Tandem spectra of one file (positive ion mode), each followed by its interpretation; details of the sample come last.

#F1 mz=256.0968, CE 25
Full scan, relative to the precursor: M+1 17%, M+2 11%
> 57.070 | 0.05
> 70.092 | 0.06
> 83.091 | 0.05
> 84.045 | 0.07 C4H6NO+
> 115.054 | 0.08 C9H7+
> 126.022 | 0.12
> 150.937 | 0.05
> 165.070 | 0.21 C13H9+
> 172.990 | 0.06
> 180.081 | 0.09 C13H10N+
> 182.096 | 1.00 C13H12N+
> 183.100 | 0.08
> 202.078 | 0.15
> 210.092 | 0.39 C14H12NO+
> 228.102 | 0.71 C14H14NO2+
> 229.105 | 0.09
What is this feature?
Likely formula C15H13NO3 ([M+H]+, ion C15H14NO3+). Confidence 0.78. Elutes at 2.6 min.
Chance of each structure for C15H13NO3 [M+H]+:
O=Cc1ccc2n1C(Cc1ccccc1)C(=O)OC2: 16%
none of these: 84%

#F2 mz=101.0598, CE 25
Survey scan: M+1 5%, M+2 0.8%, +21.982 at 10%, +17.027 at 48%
> 53.039 | 0.03
> 55.018 | 0.04 C3H3O+
> 55.054 | 1.00 C4H7+
> 57.034 | 0.47 C3H5O+
> 59.049 | 0.16 C3H7O+
> 60.045 | 0.03
> 72.081 | 0.03
> 73.029 | 0.04 C3H5O2+
> 83.049 | 0.57 C5H7O+
> 83.086 | 0.06
> 89.996 | 0.03
> 101.060 | 0.37 C5H9O2+ (precursor)
Best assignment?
Ion formula C5H9O2+; adduct and structure open. Confidence 1.00. Elutes at 2.9 min.

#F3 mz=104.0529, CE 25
> 56.050 | 0.58 C3H6N+
> 58.065 | 0.76 C3H8N+
> 60.081 | 0.20 C3H10N+
> 61.011 | 1.00 C2H5S+
> 62.060 | 0.12
> 86.060 | 0.34
> 87.044 | 0.38
> 87.879 | 0.10
> 95.049 | 0.17
Identity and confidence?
Ion formula C4H10NS+; adduct and structure open. Possibly formed in the source. Confidence 1.00. Elutes at 2.9 min.

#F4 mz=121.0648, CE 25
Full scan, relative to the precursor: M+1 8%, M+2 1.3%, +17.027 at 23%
> 56.050 | 0.02
> 65.039 | 0.01
> 74.060 | 0.05
> 77.039 | 0.06 C6H5+
> 84.960 | 0.02
> 91.054 | 0.26 C7H7+
> 93.070 | 0.28 C7H9+
> 94.042 | 0.02
> 95.049 | 0.33 C6H7O+
> 103.054 | 0.42 C8H7+
> 105.045 | 0.18
> 121.065 | 1.00 C8H9O+ (precursor)
What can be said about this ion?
Ion formula C8H9O+; adduct and structure open. Confidence 1.00. Elutes at 3.0 min.

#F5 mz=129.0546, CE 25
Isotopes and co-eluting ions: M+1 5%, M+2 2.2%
> 55.054 | 0.49 C4H7+
> 59.049 | 0.10 C3H7O+
> 82.065 | 0.07
> 83.049 | 1.00 C5H7O+
> 83.086 | 0.05
> 86.060 | 0.09
> 94.041 | 0.07
> 95.045 | 0.04
> 101.060 | 0.88 C5H9O2+
> 111.044 | 0.05 C6H7O2+
> 129.055 | 0.14 C6H9O3+ (precursor)
Identity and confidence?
Ion formula C6H9O3+; adduct and structure open. Confidence 1.00. Elutes at 3.0 min.

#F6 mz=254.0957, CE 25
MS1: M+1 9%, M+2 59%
> 81.034 | 0.06 C5H5O+
> 85.040 | 0.07 C3H5N2O+
> 90.055 | 0.06 C3H8NO2+
> 103.070 | 0.04
> 124.076 | 0.05 C7H10NO+
> 125.005 | 1.00 C6H5OS+
> 128.082 | 0.31 C5H10N3O+
> 153.037 | 0.05 C8H9OS+
> 159.030 | 0.04
> 160.054 | 0.70 C5H10N3OS+
> 170.064 | 0.07 C8H12NOS+
> 181.079 | 0.05 C9H13N2S+
> 202.078 | 0.12
> 224.098 | 0.11
> 232.745 | 0.04
> 254.096 | 0.05 C11H16N3O2S+ (precursor)
What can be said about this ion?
Tentative composition C11H16N3O2S+. Confidence 0.78. Elutes at 3.0 min.

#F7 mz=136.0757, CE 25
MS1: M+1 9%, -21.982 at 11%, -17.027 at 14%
> 90.948 | 0.08
> 91.054 | 1.00 C7H7+
> 94.040 | 0.09
> 107.049 | 0.07 C7H7O+
> 110.035 | 0.17
> 118.065 | 0.05 C8H8N+
> 119.035 | 0.13
> 119.049 | 0.32 C8H7O+
> 136.076 | 0.66 C8H10NO+ (precursor)
Which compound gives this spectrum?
Ion formula C8H10NO+; adduct and structure open. Possibly formed in the source. Confidence 1.00. Elutes at 3.2 min.

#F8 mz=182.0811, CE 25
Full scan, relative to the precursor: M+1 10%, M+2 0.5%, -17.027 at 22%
> 91.054 | 0.17 C7H7+
> 95.049 | 0.07 C6H7O+
> 119.049 | 0.30 C8H7O+
> 123.044 | 0.45 C7H7O2+
> 136.075 | 1.00 C8H10NO+
> 147.044 | 0.17 C9H7O2+
> 165.055 | 0.43 C9H9O3+
> 182.081 | 0.07 C9H12NO3+ (precursor)
What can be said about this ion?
Ion formula C9H12NO3+; adduct and structure open. Confidence 1.00. Elutes at 3.2 min.

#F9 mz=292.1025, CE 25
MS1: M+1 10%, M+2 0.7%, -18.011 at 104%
> 60.044 | 0.12 C2H6NO+
> 121.028 | 1.00 C7H5O2+
> 123.044 | 0.17 C7H7O2+
> 150.055 | 0.14 C8H8NO2+
> 151.039 | 0.27 C8H7O3+
> 166.050 | 0.13 C8H8NO3+
> 167.034 | 0.74 C8H7O4+
> 178.050 | 0.12 C9H8NO3+
> 179.034 | 0.28 C9H7O4+
> 196.060 | 0.20 C9H10NO4+
> 197.044 | 0.48 C9H9O5+
> 202.078 | 0.12
> 214.071 | 0.25 C9H12NO5+
> 215.055 | 0.12 C9H11O6+
> 232.082 | 0.24 C9H14NO6+
> 256.082 | 0.12 C11H14NO6+
> 274.092 | 0.97 C11H16NO7+
> 292.103 | 0.32 C11H18NO8+ (precursor)
Identity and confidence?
Ion formula C11H18NO8+; adduct and structure open. Confidence 1.00. Elutes at 3.3 min.

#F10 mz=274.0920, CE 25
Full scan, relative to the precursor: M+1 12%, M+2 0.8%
> 60.044 | 0.11 C2H6NO+
> 110.060 | 0.09 C6H8NO+
> 120.044 | 0.11 C7H6NO+
> 121.028 | 1.00 C7H5O2+
> 150.055 | 0.21 C8H8NO2+
> 151.039 | 0.23 C8H7O3+
> 166.050 | 0.13 C8H8NO3+
> 167.034 | 0.51 C8H7O4+
> 172.061 | 0.11 C7H10NO4+
> 178.050 | 0.13 C9H8NO3+
> 179.034 | 0.21 C9H7O4+
> 196.061 | 0.18 C9H10NO4+
> 197.044 | 0.47 C9H9O5+
> 202.078 | 0.11
> 214.071 | 0.16 C9H12NO5+
> 215.056 | 0.10 C9H11O6+
> 232.082 | 0.11 C9H14NO6+
> 274.092 | 0.54 C11H16NO7+ (precursor)
Best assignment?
Ion formula C11H16NO7+; adduct and structure open. Confidence 1.00. May be an in-source fragment of F9. Elutes at 3.3 min.

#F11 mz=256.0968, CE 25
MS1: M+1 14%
> 72.093 | 0.07
> 87.920 | 0.06
> 95.049 | 0.08 C6H7O+
> 121.118 | 0.06
> 150.933 | 0.10
> 150.940 | 0.11
> 165.070 | 0.17 C13H9+
> 167.073 | 0.07
> 180.081 | 0.10 C13H10N+
> 182.096 | 1.00 C13H12N+
> 183.100 | 0.10
> 202.078 | 0.19
> 202.094 | 0.08
> 210.091 | 0.49 C14H12NO+
> 228.102 | 0.94 C14H14NO2+
> 229.105 | 0.11
> 237.112 | 0.06
Identity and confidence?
Likely formula C15H13NO3 ([M+H]+, ion C15H14NO3+). Confidence 0.78. Elutes at 3.3 min.
Chance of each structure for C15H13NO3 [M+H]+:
O=Cc1ccc2n1C(Cc1ccccc1)C(=O)OC2: 16%
none of these: 84%

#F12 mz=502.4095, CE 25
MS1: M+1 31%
> 86.096 | 0.29
> 129.055 | 0.06 C6H9O3+
> 132.102 | 1.00
> 133.105 | 0.04
> 147.065 | 0.07 C6H11O4+
> 202.078 | 0.04
> 371.317 | 0.04 C22H43O4+
Which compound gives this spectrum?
Precursor ion composition C28H56NO6+; no structure assigned. Elutes at 3.5 min.

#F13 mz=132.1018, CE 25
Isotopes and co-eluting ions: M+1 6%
> 86.096 | 1.00 C5H12N+
> 132.102 | 0.06 C6H14NO2+ (precursor)
Which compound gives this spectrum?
Likely formula C6H13NO2 ([M+H]+, ion C6H14NO2+). Confidence 0.99. Elutes at 3.6 min.
Chance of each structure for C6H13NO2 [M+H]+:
Leucine, CC(C)CC(N)C(=O)O: 47%
Isoleucine, CCC(C)C(N)C(=O)O: 12%
Norleucine, CCCCC(N)C(=O)O: 3%
none of these: 38%

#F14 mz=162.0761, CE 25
> 56.049 | 0.31 C3H6N+
> 74.060 | 0.98 C3H8NO+
> 84.960 | 0.23
> 98.060 | 0.08 C5H8NO+
> 102.055 | 0.57 C4H8NO2+
> 105.070 | 0.08
> 109.925 | 0.07
> 116.070 | 0.13 C5H10NO2+
> 116.972 | 0.31
> 117.980 | 0.45
> 120.065 | 1.00 C4H10NO3+
> 127.018 | 0.68
> 144.065 | 0.11 C6H10NO3+
> 146.073 | 0.07
> 162.076 | 0.07 C6H12NO4+ (precursor)
Identity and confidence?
Likely formula C6H11NO4 ([M+H]+, ion C6H12NO4+). Class: Carboxylic acids and derivatives. Confidence 0.92. Elutes at 3.7 min.
Chance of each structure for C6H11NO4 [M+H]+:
N-acetyl-threonine, CC(=O)NC(C(=O)O)C(C)O: 14%
O-acetyl-threonine, CC(=O)OC(C)C(N)C(=O)O: 5%
none of these: 81%

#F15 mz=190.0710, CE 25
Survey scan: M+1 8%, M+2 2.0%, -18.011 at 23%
> 84.044 | 0.44 C4H6NO+
> 102.055 | 0.19 C4H8NO2+
> 130.050 | 1.00 C5H8NO3+ from *CC(N=C(C)O)C(=O)O
> 144.065 | 0.04 C6H10NO3+
> 148.060 | 0.18 C5H10NO4+
> 162.969 | 0.04
> 167.055 | 0.12
> 169.035 | 0.07
> 172.060 | 0.03 C7H10NO4+
Which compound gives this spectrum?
[M+H]+, C7H11NO5, C(CCC(=O)O)(N=C(C)O)C(=O)O, N-acetyl-dl-glutamic acid [level 2]. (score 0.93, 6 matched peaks). Elutes at 3.9 min.

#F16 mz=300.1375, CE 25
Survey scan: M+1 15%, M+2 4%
> 85.076 | 0.36 C4H9N2+
> 88.022 | 0.21 C3H6NS+
> 95.049 | 0.09 C6H7O+
> 103.917 | 0.04
> 110.060 | 0.06 C6H8NO+
> 110.096 | 0.04 C7H12N+
> 117.048 | 1.00 C4H9N2S+
> 124.076 | 0.53 C7H10NO+
> 125.006 | 0.29 C6H5OS+
> 129.048 | 0.07 C5H9N2S+
> 138.092 | 0.06 C8H12NO+
> 153.037 | 0.23 C8H9OS+
> 160.054 | 0.04 C5H10N3OS+
> 170.063 | 0.32 C8H12NOS+
> 202.078 | 0.13
> 211.090 | 0.32 C10H15N2OS+
> 256.148 | 0.41 C12H22N3OS+
> 259.031 | 0.05
Identity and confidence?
Likely formula C13H21N3O3S ([M+H]+, ion C13H22N3O3S+). Confidence 0.86. Elutes at 4.2 min.

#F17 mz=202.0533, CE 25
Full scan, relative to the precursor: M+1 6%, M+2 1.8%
> 102.091 | 0.05 C5H12NO+
> 125.023 | 1.00 C6H5O3+
> 132.959 | 0.04
> 155.974 | 0.03
> 177.956 | 0.03
> 185.027 | 0.08 C8H9O3S+
What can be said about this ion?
Ion formula C8H12NO3S+; adduct and structure open. Confidence 0.96. Elutes at 5.1 min.

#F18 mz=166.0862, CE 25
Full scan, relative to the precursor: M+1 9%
> 103.054 | 0.06 C8H7+
> 120.081 | 1.00 C8H10N+
> 166.086 | 0.05 C9H12NO2+ (precursor)
Identity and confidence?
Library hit: Phenylalanine; C9H11NO2; [M+H]+; NC(Cc1ccccc1)C(=O)O. Elutes at 7.2 min.

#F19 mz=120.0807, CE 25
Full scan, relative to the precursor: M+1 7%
> 91.054 | 0.06 C7H7+
> 93.070 | 0.08 C7H9+
> 95.049 | 0.06
> 103.054 | 0.49 C8H7+
> 105.045 | 0.03
> 120.081 | 1.00 C8H10N+ (precursor)
Best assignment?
Ion formula C8H10N+; adduct and structure open. Possibly formed in the source. Confidence 1.00. Elutes at 7.2 min.

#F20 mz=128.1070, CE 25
> 55.054 | 0.22 C4H7+
> 56.050 | 0.05 C3H6N+
> 58.065 | 0.05 C3H8N+
> 70.065 | 0.06 C4H8N+
> 72.081 | 0.05 C4H10N+
> 81.033 | 0.05
> 81.070 | 0.09 C6H9+
> 82.065 | 0.41 C5H8N+
> 83.086 | 0.10 C6H11+
> 84.081 | 0.06 C5H10N+
> 85.065 | 0.06 C5H9O+
> 86.060 | 0.64 C4H8NO+
> 100.075 | 0.17 C5H10NO+
> 109.028 | 0.14
> 110.032 | 0.05
> 110.060 | 0.06
> 111.092 | 0.14
> 128.107 | 1.00 C7H14NO+ (precursor)
Annotation?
Ion formula C7H14NO+; adduct and structure open. Confidence 0.99. Elutes at 8.0 min.

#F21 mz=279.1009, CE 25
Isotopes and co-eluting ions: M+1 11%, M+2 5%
> 56.050 | 0.10 C3H6N+
> 84.045 | 0.31 C4H6NO+
> 102.055 | 0.05 C4H8NO2+
> 104.053 | 0.62 C4H10NS+
> 130.050 | 0.16 C5H8NO3+
> 133.032 | 0.49 C5H9O2S+
> 149.023 | 0.81
> 150.058 | 1.00 C5H12NO2S+
> 154.112 | 0.03
> 168.066 | 0.06 C8H10NO3+
> 202.078 | 0.10
> 216.069 | 0.15 C9H14NO3S+
> 244.751 | 0.04
> 262.074 | 0.07 C10H16NO5S+
> 279.100 | 0.22 C10H19N2O5S+ (precursor)
What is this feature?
[M+H]+ of C10H18N2O5S. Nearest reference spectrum gamma-Glutamylmethionine, C(CCSC)(NC(=O)CCC(N)C(=O)O)C(=O)O; the fit is partial, so an isomer is as likely. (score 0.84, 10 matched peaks). Elutes at 8.0 min.

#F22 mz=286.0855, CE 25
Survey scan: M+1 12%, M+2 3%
> 125.023 | 1.00 C6H5O3+
> 126.027 | 0.04
> 185.027 | 0.09 C8H9O3S+
> 202.078 | 0.06
> 286.086 | 0.26 C11H16N3O4S+ (precursor)
Identity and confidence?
Level 4: C11H15N3O4S | [M+H]+. Elutes at 8.7 min.

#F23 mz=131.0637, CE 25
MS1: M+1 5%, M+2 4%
> 56.050 | 0.29 C3H6N+
> 58.995 | 0.02 C2H3S+
> 72.937 | 0.03
> 73.011 | 0.06 C3H5S+
> 84.044 | 0.01
> 85.076 | 0.05 C4H9N2+
> 88.022 | 0.07 C3H6NS+
> 90.037 | 0.12 C3H8NS+
> 90.055 | 0.02
> 90.948 | 0.04
> 97.010 | 0.05
> 97.076 | 0.02 C5H9N2+
> 100.021 | 0.09 C4H6NS+
> 103.032 | 0.03 C3H7N2S+
> 113.964 | 0.01
> 114.055 | 0.02
> 115.964 | 0.01
> 131.064 | 1.00 C5H11N2S+ (precursor)
Best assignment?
Ion formula C5H11N2S+; adduct and structure open. Confidence 0.95. Elutes at 8.9 min.

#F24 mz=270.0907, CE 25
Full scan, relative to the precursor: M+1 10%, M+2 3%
> 81.034 | 0.09 C5H5O+
> 97.076 | 0.14 C5H9N2+
> 98.084 | 0.61
> 102.037 | 0.49 C4H8NS+
> 124.075 | 0.18 C7H10NO+
> 125.005 | 1.00 C6H5OS+
> 130.056 | 0.95
> 131.064 | 0.08 C5H11N2S+
> 144.076 | 0.10 C5H10N3O2+
> 165.102 | 0.14 C9H13N2O+
> 170.063 | 0.11 C8H12NOS+
> 176.049 | 0.90 C5H10N3O2S+
> 177.102 | 0.10 C10H13N2O+
> 181.079 | 0.13 C9H13N2S+
> 191.118 | 0.24 C11H15N2O+
> 202.078 | 0.14
> 224.098 | 0.42
> 270.091 | 0.17 C11H16N3O3S+ (precursor)
Annotation?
Tentative composition C11H16N3O3S+. Confidence 0.78. Elutes at 8.9 min.

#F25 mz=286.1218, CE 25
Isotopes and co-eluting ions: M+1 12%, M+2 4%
> 72.044 | 0.04
> 88.022 | 0.05 C3H6NS+
> 115.050 | 1.00 C4H7N2O2+
> 127.021 | 0.11 C6H7OS+
> 159.022 | 0.20 C5H7N2O2S+
> 241.064 | 0.37 C10H13N2O3S+
> 242.067 | 0.03
> 286.122 | 0.05 C12H20N3O3S+ (precursor)
Identity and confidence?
Tentative composition C12H20N3O3S+. Confidence 0.52. Elutes at 9.0 min.

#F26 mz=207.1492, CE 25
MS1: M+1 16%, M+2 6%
> 72.081 | 0.31 C4H10N+
> 91.054 | 0.25 C7H7+
> 96.889 | 0.03
> 116.053 | 0.04
> 120.081 | 0.12 C8H10N+
> 134.097 | 0.06 C9H12N+
> 167.055 | 0.10
> 169.034 | 0.04
> 180.102 | 0.03
> 190.123 | 1.00 C12H16NO+
> 191.125 | 0.04
> 202.078 | 0.09
> 207.149 | 0.46 C12H19N2O+ (precursor)
Best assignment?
Likely formula C12H18N2O ([M+H]+, ion C12H19N2O+). Confidence 0.97. Elutes at 9.1 min.
Chance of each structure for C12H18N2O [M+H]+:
N-(4-aminobutyl)-2-phenylacetamide, NCCCCNC(=O)Cc1ccccc1 (in silico): 22%
none of these: 78%

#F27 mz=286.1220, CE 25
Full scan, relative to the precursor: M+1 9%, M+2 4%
> 115.050 | 1.00 C4H7N2O2+
> 116.054 | 0.03
> 125.023 | 0.14 C6H5O3+
> 177.068 | 0.05
> 202.078 | 0.07
> 241.064 | 0.20 C10H13N2O3S+
> 286.124 | 0.05 C12H20N3O3S+ (precursor)
Identity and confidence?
Tentative composition C12H20N3O3S+. Confidence 0.52. Elutes at 9.4 min.

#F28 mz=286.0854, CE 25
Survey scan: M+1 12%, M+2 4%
> 81.034 | 0.03
> 85.040 | 0.07 C3H5N2O+
> 125.023 | 1.00 C6H5O3+
> 126.027 | 0.04
> 185.027 | 0.07 C8H9O3S+
> 286.086 | 0.44 C11H16N3O4S+ (precursor)
What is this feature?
Formula C11H15N3O4S ([M+H]+), rings plus double bonds: 6. No structure assigned. Elutes at 9.5 min.

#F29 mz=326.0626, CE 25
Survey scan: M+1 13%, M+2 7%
> 98.984 | 0.81
> 110.060 | 0.13 C6H8NO+
> 125.006 | 0.15 C6H5OS+
> 128.028 | 0.25 C4H6N3S+
> 132.011 | 0.05 C4H6NO2S+
> 139.032 | 0.83 C6H7N2S+
> 154.043 | 0.17 C6H8N3S+
> 156.059 | 1.00 C6H10N3S+
> 168.048 | 0.25 C8H10NOS+
> 174.015 | 0.29 C5H8N3S2+
> 174.992 | 0.28
> 200.049 | 0.38 C7H10N3O2S+
> 202.078 | 0.11
> 217.010 | 0.09 C7H9N2O2S2+
> 251.001 | 0.06
> 254.041 | 0.06 C10H12N3OS2+
> 282.073 | 0.09 C12H16N3OS2+
> 326.063 | 0.63 C13H16N3O3S2+ (precursor)
What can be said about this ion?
Likely formula C13H15N3O3S2 ([M+H]+, ion C13H16N3O3S2+). Confidence 0.93. Elutes at 9.6 min.

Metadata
Organism or sample type: Homo sapiens
Instrument: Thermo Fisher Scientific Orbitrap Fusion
Extract: methanol
Clinical group: maternal vitamin D sufficient (25-D >45 ng/mL)
Material: infant stool
Sample metadata: vitamin d status: High; sample source: Infant Stool MS Ionization; chromatography: Reversed phase; Phenomenex Luna C18 (100 mm x 1 mm, 3-micron, 100 angstrom Pore)
Project: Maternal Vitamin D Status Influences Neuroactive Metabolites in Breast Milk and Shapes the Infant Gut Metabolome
